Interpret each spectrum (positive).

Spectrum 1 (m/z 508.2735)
113.0593 [100] "C6H9O2+"
185.0802 [20] "C9H13O4+"
167.0698 [17] "C9H11O3+"
273.1321 [7] "C13H21O6+"
317.1583 [4] "C15H25O7+"
385.1844 [4]
89.0595 [4]
133.0854 [4]
Result: Ion C23H42NO11+, likely [M+NH4]+ of C23H38O11; structure open. Confidence 0.85. It comes off at 222 s.

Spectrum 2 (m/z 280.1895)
112.0754 [100] "C6H10NO+"
280.1897 [74] "C16H26NO3+ (precursor)"
148.0752 [58] "C9H10NO+"
234.1846 [17] "C15H24NO+"
178.1221 [9] "C11H16NO+"
114.0910 [7] "C6H12NO+"
123.1164 [5] "C9H15+"
133.1007 [5] "C10H13+"
121.1007 [4] "C9H13+"
262.1793 [3]
Result: The ion is C16H26NO3+. Confidence 0.99. It comes off at 222 s.

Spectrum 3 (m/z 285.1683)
267.1581 [100] "C15H23O4+"
123.1164 [65] "C9H15+"
109.1009 [36] "C8H13+"
151.1113 [34] "C10H15O+"
180.1377 [22]
285.1679 [19] "C15H25O5+ (precursor)"
81.0698 [18] "C6H9+"
118.0493 [16]
137.1321 [16] "C10H17+"
113.0593 [14] "C6H9O2+"
225.1478 [14] "C13H21O3+"
117.0542 [14] "C5H9O3+"
95.0853 [10] "C7H11+"
133.1006 [9] "C10H13+"
107.0851 [9] "C8H11+"
109.0647 [8] "C7H9O+"
83.0854 [7] "C6H11+"
123.0802 [7] "C8H11O+"
Result: The ion is C15H25O5+. Confidence 0.94. It comes off at 223 s.

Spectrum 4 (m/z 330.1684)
163.0384 [100] "C9H7O3+"
151.1113 [25] "C10H15O+"
298.1424 [19] "C18H20NO3+"
330.1686 [6] "C19H24NO4+ (precursor)"
109.0645 [3]
Result: The ion is C19H24NO4+. Confidence 1.00. It comes off at 223 s.

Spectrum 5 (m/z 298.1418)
151.1114 [100] "C10H15O+"
109.0645 [17] "C7H9O+"
298.1426 [15] "C18H20NO3+ (precursor)"
186.0544 [13] "C11H8NO2+"
123.1165 [11] "C9H15+"
133.1008 [8] "C10H13+"
123.0801 [8] "C8H11O+"
114.1274 [8]
148.0388 [7] "C8H6NO2+"
125.0957 [6] "C8H13O+"
280.2624 [5]
81.0699 [4]
109.1009 [4]
200.1640 [4]
160.0389 [3]
182.1535 [3]
107.0852 [3]
280.1320 [3]
Result: The ion is C18H20NO3+. Class: Isoindoles and derivatives. Confidence 1.00. It comes off at 223 s.

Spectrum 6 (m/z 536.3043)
113.0594 [100] "C6H9O2+"
191.1061 [75] "C12H15O2+"
133.0855 [65] "C6H13O3+"
89.0595 [49] "C4H9O2+"
209.1166 [41] "C12H17O3+"
195.1010 [36] "C11H15O3+"
135.0799 [35] "C9H11O+"
369.1897 [33]
143.0699 [24] "C7H11O3+"
239.1270 [23] "C13H19O4+"
281.1370 [19] "C15H21O5+"
163.1113 [19] "C11H15O+"
167.1062 [16] "C10H15O2+"
111.0437 [12] "C6H7O2+"
125.0958 [12] "C8H13O+"
173.0957 [10] "C12H13O+"
87.0439 [9] "C4H7O2+"
263.1272 [9] "C15H19O4+"
Result: Formula only (level 4): C25H42O11, [M+NH4]+. It comes off at 224 s.

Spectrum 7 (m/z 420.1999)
235.0958 [100] "C13H15O4+"
173.0956 [16] "C12H13O+"
113.0593 [13] "C6H9O2+"
87.0439 [11] "C4H7O2+"
135.0800 [5] "C9H11O+"
209.1166 [5] "C12H17O3+"
Result: Ion C22H30NO7+, likely [M+NH4]+ of C22H26O7; structure open. Confidence 0.97. It comes off at 229 s.
Possible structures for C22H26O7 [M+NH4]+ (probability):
- CC(C)(c1ccc(OCC(O)CO)cc1)c1ccc(OCC2COC(=O)O2)cc1 (in silico): 21%
- something else: 79%

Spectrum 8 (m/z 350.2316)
168.1378 [100] "C10H18NO+"
350.2318 [33] "C20H32NO4+ (precursor)"
332.2208 [31] "C20H30NO3+"
155.1061 [24] "C9H15O2+"
109.1008 [24] "C8H13+"
137.0956 [10] "C9H13O+"
151.1113 [7] "C10H15O+"
183.1010 [4] "C10H15O3+"
304.2254 [4] "C19H30NO2+"
Result: Ion C20H32NO4+, likely [M+H]+ of C20H31NO4; structure open. Confidence 0.91. It comes off at 230 s.

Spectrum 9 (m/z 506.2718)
113.0593 [100] "C6H9O2+"
209.1166 [44] "C12H17O3+"
173.0956 [35] "C12H13O+"
135.0800 [33] "C9H11O+"
114.0627 [18]
181.0854 [11] "C10H13O3+"
191.1060 [9] "C12H15O2+"
182.0887 [7]
288.1512 [7]
187.0959 [5] "C9H15O4+"
287.1478 [5] "C14H23O6+"
199.0959 [5] "C10H15O4+"
471.2419 [4]
85.0646 [3]
89.0595 [3]
153.0906 [3]
Result: Ion C27H40NO8+, likely [M+NH4]+ of C27H36O8; structure open. Confidence 0.98. It comes off at 232 s.

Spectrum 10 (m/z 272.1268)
201.0539 [100] "C12H9O3+"
272.1274 [66] "C16H18NO3+ (precursor)"
135.0436 [29] "C8H7O2+"
171.0435 [7] "C11H7O2+"
98.0598 [6] "C5H8NO+"
143.0487 [6] "C10H7O+"
173.0592 [6] "C11H9O2+"
115.0538 [5] "C9H7+"
Result: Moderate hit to Piperyline, O=C(C=CC=Cc1ccc2c(c1)OCO2)N1CCCC1; C16H17NO3 as [M+H]+. The formula is firmer than the structure. Belongs to Organoheterocyclic compounds > Benzodioxoles. It comes off at 232 s.

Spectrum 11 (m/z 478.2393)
143.0698 [100] "C7H11O3+"
277.1423 [25] "C16H21O4+"
113.0593 [11] "C6H9O2+"
225.1116 [11] "C12H17O4+"
189.0904 [9] "C12H13O2+"
135.0800 [9] "C9H11O+"
151.0749 [9] "C9H11O2+"
209.1166 [3]
Result: Ion C25H36NO8+, likely [M+NH4]+ of C25H32O8; structure open. Class: Benzene and substituted derivatives. Confidence 0.97. It comes off at 233 s.
Possible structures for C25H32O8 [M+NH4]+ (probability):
- C=C(C)C(=O)OCC(O)COc1ccc(C(C)(C)c2ccc(OCC(O)COO)cc2)cc1 (in silico): 15%
- something else: 85%

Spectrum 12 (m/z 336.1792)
218.0806 [100] "C12H12NO3+"
171.0647 [92] "C8H11O4+"
190.0493 [38] "C10H8NO3+"
318.1690 [32] "C18H24NO4+"
217.0702 [31]
111.0437 [25] "C6H7O2+"
125.0593 [24] "C7H9O2+"
146.0232 [24]
190.0854 [13] "C11H12NO2+"
143.0699 [12] "C7H11O3+"
103.0750 [12] "C5H11O2+"
113.0593 [10] "C6H9O2+"
248.1271 [6] "C14H18NO3+"
200.0699 [6]
290.1742 [6] "C17H24NO3+"
147.0800 [4] "C10H11O+"
155.1060 [4]
153.0541 [4]
Result: Tentative composition C18H26NO5+. Confidence 0.81. It comes off at 234 s.

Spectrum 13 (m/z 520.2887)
209.1166 [100] "C12H17O3+"
127.0749 [95] "C7H11O2+"
135.0799 [68] "C9H11O+"
113.0593 [66] "C6H9O2+"
173.0956 [60] "C12H13O+"
99.0801 [36] "C6H11O+"
485.2520 [20] "C28H37O7+"
191.1061 [9] "C12H15O2+"
201.1115 [5] "C10H17O4+"
161.0956 [5] "C11H13O+"
341.1738 [5] "C21H25O4+"
241.1063 [4] "C12H17O5+"
107.0488 [4]
109.0644 [3]
145.0853 [3]
Result: Ion C28H42NO8+, likely [M+NH4]+ of C28H38O8; structure open. Confidence 0.99. It comes off at 242 s.

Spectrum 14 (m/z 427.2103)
135.0799 [100] "C9H11O+"
173.0955 [73] "C12H13O+"
209.1165 [44] "C12H17O3+"
107.0488 [10] "C7H7O+"
145.0643 [4]
Result: The ion is C25H31O6+. Class: Benzene and substituted derivatives. Confidence 0.98. It comes off at 245 s.

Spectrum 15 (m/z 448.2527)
113.0594 [100] "C6H9O2+"
123.0801 [26] "C8H11O+"
213.1115 [11] "C11H17O4+"
95.0853 [10] "C7H11+"
143.0699 [10] "C7H11O3+"
151.0750 [9] "C9H11O2+"
135.0800 [7] "C9H11O+"
136.0834 [7]
144.0732 [6]
195.1010 [6] "C11H15O3+"
185.1166 [5] "C10H17O3+"
145.0746 [5]
210.1200 [5]
167.1062 [4] "C10H15O2+"
211.1222 [4]
209.1167 [3]
Result: Ion C21H38NO9+, likely [M+NH4]+ of C21H34O9; structure open. Confidence 0.96. It comes off at 245 s.

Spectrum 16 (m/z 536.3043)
113.0593 [100] "C6H9O2+"
133.0855 [15] "C6H13O3+"
123.0800 [13] "C8H11O+"
89.0595 [10] "C4H9O2+"
213.1114 [10] "C11H17O4+"
195.1009 [7] "C11H15O3+"
151.0749 [7] "C9H11O2+"
95.0852 [7] "C7H11+"
301.1631 [4]
169.0854 [3]
Result: Ion C25H46NO11+, likely [M+NH4]+ of C25H42O11; structure open. Class: Carboxylic acids and derivatives. Confidence 0.77. It comes off at 248 s.

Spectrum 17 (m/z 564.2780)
143.0698 [100] "C7H11O3+"
173.0955 [46] "C12H13O+"
277.1422 [18] "C16H21O4+"
177.0751 [12] "C7H13O5+"
209.1165 [12] "C12H17O3+"
135.0799 [12] "C9H11O+"
191.1059 [8] "C12H15O2+"
311.1473 [6] "C16H23O6+"
305.1520 [5] "C21H21O2+"
529.2408 [4] "C29H37O9+"
259.1318 [4] "C16H19O3+"
103.0386 [3] "C4H7O3+"
Result: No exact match. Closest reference: {(Propane-2,2-diyl)bis[(4,1-phenylene)oxy]-2-hydroxypropane-3,1-diyl} bis(2-methylprop-2-enoate), C=C(C)C(=O)OCC(O)COc1ccc(C(C)(C)c2ccc(OCC(O)COC(=O)C(=C)C)cc2)cc1 ([M+NH4]+ 530.2748), shifted by +34.0055 (+H2O2). Formula C29H38O10, [M+NH4]+. Treat the relationship as a lead only. It comes off at 249 s.

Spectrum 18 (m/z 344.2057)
239.1271 [100] "C13H19O4+"
177.0905 [52] "C11H13O2+"
149.0957 [28] "C10H13O+"
121.1008 [18] "C9H13+"
133.0855 [16] "C6H13O3+"
113.0594 [16] "C6H9O2+"
89.0595 [13] "C4H9O2+"
327.1790 [13] "C17H27O6+"
193.1218 [11] "C12H17O2+"
221.1166 [10]
131.0850 [5] "C10H11+"
159.0800 [4]
195.1008 [4]
283.1529 [4]
Result: Ion C17H30NO6+, likely [M+NH4]+ of C17H26O6; structure open. Confidence 0.85. It comes off at 250 s.
Possible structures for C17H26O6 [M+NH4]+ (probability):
- 1,4,7,10-tetraoxacyclohenicosa-12,19-diene-11,21-dione, O=C1C=CCCCCCC=CC(=O)OCCOCCOCCO1: 10%
- CC1CC=CC(=O)OCCOCCOCCOC(=O)C=CCC1: 3%
- something else: 87%

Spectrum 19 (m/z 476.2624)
115.0750 [100] "C6H11O2+"
157.0855 [55] "C8H13O3+"
209.1166 [42] "C12H17O3+"
135.0799 [40] "C9H11O+"
116.0783 [33]
83.0490 [22] "C5H7O+"
173.0956 [15] "C12H13O+"
97.0645 [8] "C6H9O+"
113.0594 [8] "C6H9O2+"
217.1217 [6] "C14H17O2+"
191.1060 [5] "C12H15O2+"
291.1580 [4] "C17H23O4+"
229.1428 [4]
230.1461 [3]
143.0698 [3]
Result: Ion C26H38NO7+, likely [M+NH4]+ of C26H34O7; structure open. Class: Benzene and substituted derivatives. Confidence 0.95. It comes off at 251 s.

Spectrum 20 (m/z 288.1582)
288.1583 [100] "C17H22NO3+ (precursor)"
135.0436 [41] "C8H7O2+ methylenedioxybenzyl or methoxybenzoyl"
86.0963 [14] "C5H12N+ from *N1CCCCC1"
138.0909 [6] "C8H12NO+ from *C=CC(=O)N1CCCCC1"
161.0593 [3] "C10H9O2+"
112.0754 [3] "C6H10NO+ from *C(=O)N1CCCCC1"
113.0593 [3]
114.0628 [2]
153.1144 [2]
203.0695 [2] "C12H11O3+ from *C(=O)C=CCCc1ccc2c(c1)OCO2"
84.0807 [1] "C5H10N+ tetrahydropyridinium (piperidine type)"
Result: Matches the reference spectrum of Piperanine. Formula C17H21NO3, ion [M+H]+, structure O=C(C=CCCc1ccc2c(c1)OCO2)N1CCCCC1. It comes off at 252 s.

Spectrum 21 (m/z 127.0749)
127.0751 [100] "C7H11O2+ (precursor)"
83.0491 [59] "C5H7O+"
81.0698 [14] "C6H9+"
109.0647 [10] "C7H9O+"
109.0281 [6]
84.9595 [5]
86.0599 [5]
82.0652 [5]
79.0544 [4] "C6H7+"
109.1008 [4]
98.9840 [4]
99.0916 [3]
99.0552 [3]
81.0335 [2]
Result: The ion is C7H11O2+. Confidence 0.97. It comes off at 255 s.
Possible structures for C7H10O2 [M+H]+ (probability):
- ethenyl 3-methylbut-2-enoate, C=COC(=O)C=C(C)C: 6%
- 6-heptynoic acid, C#CCCCCC(=O)O: 5%
- something else: 89%

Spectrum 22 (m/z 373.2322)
113.0593 [100] "C6H9O2+"
343.0803 [24]
358.1037 [6]
168.1378 [6] "C10H18NO+"
243.1695 [4]
Result: Ion C18H33N2O6+, likely [M+H]+ of C18H32N2O6; structure open. Class: Carboxylic acids and derivatives. Confidence 0.94. It comes off at 255 s.
Possible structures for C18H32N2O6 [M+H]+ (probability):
- C=C(C)C(=O)OCCOC(=O)NCCCCCCCCCNC(=O)OC (in silico): 11%
- C=C(C)C(=O)OCCOC(=O)NCC(C)(C)CC(C)CCNC(=O)OC: 3%
- something else: 86%

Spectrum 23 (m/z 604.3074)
143.0699 [100] "C7H11O3+"
173.0957 [16] "C12H13O+"
277.1425 [15] "C16H21O4+"
259.1320 [14] "C16H19O3+"
135.0800 [10] "C9H11O+"
569.2730 [9] "C32H41O9+"
191.1061 [9] "C12H15O2+"
231.1374 [7] "C15H19O2+"
437.2158 [5] "C23H33O8+"
113.0594 [5] "C6H9O2+"
209.1167 [5] "C12H17O3+"
265.1427 [4] "C15H21O4+"
133.0855 [4]
241.1219 [4]
303.1577 [3]
87.0439 [3]
89.0595 [3]
Result: Ion C32H46NO10+, likely [M+NH4]+ of C32H42O10; structure open. Confidence 0.94. It comes off at 256 s.
Possible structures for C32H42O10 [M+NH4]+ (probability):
- C=C(C)C(=O)OCC(O)COCC(O)COc1ccc(C(C)(C)c2ccc(OCC(O)COC(=O)C(=C)C)cc2)cc1 (in silico): 16%
- something else: 84%

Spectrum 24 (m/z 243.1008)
165.0541 [100] "C9H9O3+"
243.1007 [63] "C15H15O3+ (precursor)"
105.0332 [31] "C7H5O+"
Result: Ion C15H15O3+, likely [M+H]+ of C15H14O3; structure open. Confidence 1.00. It comes off at 257 s.

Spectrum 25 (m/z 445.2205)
113.0593 [100] "C6H9O2+"
87.0439 [44] "C4H7O2+"
143.0698 [38] "C7H11O3+"
173.0956 [17] "C12H13O+"
135.0436 [8] "C8H7O2+"
135.0799 [8] "C9H11O+"
209.1165 [6] "C12H17O3+"
255.1694 [4]
Result: Ion C25H33O7+, likely [M+H]+ of C25H32O7; structure open. Class: Benzene and substituted derivatives. Confidence 0.84. It comes off at 258 s.
Possible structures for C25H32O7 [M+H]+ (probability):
- C=C(C)C(=O)OCC(O)COc1ccc(C(C)(C)c2ccc(OCC(O)CO)cc2)cc1 (in silico): 10%
- something else: 90%

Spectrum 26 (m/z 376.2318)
113.0594 [100] "C6H9O2+"
113.0958 [62] "C7H13O+"
185.1167 [44] "C10H17O3+"
95.0853 [11] "C7H11+"
141.0906 [6] "C8H13O2+"
185.0820 [3]
191.1061 [3]
Result: Ion C18H34NO7+, likely [M+NH4]+ of C18H30O7; structure open. Class: Carboxylic acids and derivatives. Confidence 0.99. It comes off at 259 s.

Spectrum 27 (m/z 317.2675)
97.1010 [100] "C7H13+"
83.0855 [87] "C6H11+"
263.2362 [63] "C18H31O+"
245.2258 [62] "C18H29+"
95.0853 [58] "C7H11+"
81.0699 [54] "C6H9+"
111.1167 [50] "C8H15+"
109.1011 [39] "C8H13+"
147.1165 [39] "C11H15+"
113.0594 [37] "C6H9O2+"
133.1008 [36] "C10H13+"
121.1009 [28] "C9H13+"
119.0853 [27] "C9H11+"
161.1319 [27] "C12H17+"
123.1165 [27] "C9H15+"
107.0852 [26] "C8H11+"
175.1476 [24]
163.1477 [23] "C12H19+"
Result: Ion C18H37O4+, likely [M+H]+ of C18H36O4; structure open. Class: Fatty Acyls. Confidence 0.99. It comes off at 260 s.

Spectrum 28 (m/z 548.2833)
143.0699 [100] "C7H11O3+"
173.0956 [85] "C12H13O+"
209.1166 [85] "C12H17O3+"
135.0800 [54] "C9H11O+"
161.0807 [23] "C7H13O4+"
113.0594 [23] "C6H9O2+"
427.2102 [18] "C25H31O6+"
191.1060 [11] "C12H15O2+"
87.0439 [9] "C4H7O2+"
277.1424 [8] "C16H21O4+"
259.1318 [6] "C16H19O3+"
155.0698 [5] "C8H11O3+"
513.2460 [5] "C29H37O8+"
341.1735 [5] "C21H25O4+"
313.1273 [4] "C15H21O7+"
253.1063 [4]
144.0733 [4]
295.1520 [4]
Result: The ion is C29H42NO9+. Class: Benzene and substituted derivatives. Confidence 0.99. It comes off at 263 s.

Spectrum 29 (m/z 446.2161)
193.0853 [100] "C11H13O3+"
143.0698 [59] "C7H11O3+"
173.0956 [13] "C12H13O+"
135.0799 [5] "C9H11O+"
87.0438 [4] "C4H7O2+"
113.0593 [3]
277.1422 [3]
Result: Ion C24H32NO7+, likely [M+NH4]+ of C24H28O7; structure open. Class: Benzene and substituted derivatives. Confidence 0.95. It comes off at 265 s.
Possible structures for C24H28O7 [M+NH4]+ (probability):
- C=C(C)C(=O)OCC(O)COc1ccc(C(C)(C)c2ccc(OCC(=O)O)cc2)cc1 (in silico): 14%
- something else: 86%

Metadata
Source: Homo sapiens
Acquired on: Q Exactive
Preparation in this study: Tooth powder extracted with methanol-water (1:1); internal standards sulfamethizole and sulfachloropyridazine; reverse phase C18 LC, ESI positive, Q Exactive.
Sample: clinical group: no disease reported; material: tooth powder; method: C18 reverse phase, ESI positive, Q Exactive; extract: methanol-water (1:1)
Project: phase2 1000 teeth
Keywords: Teeth, Stains
MassIVE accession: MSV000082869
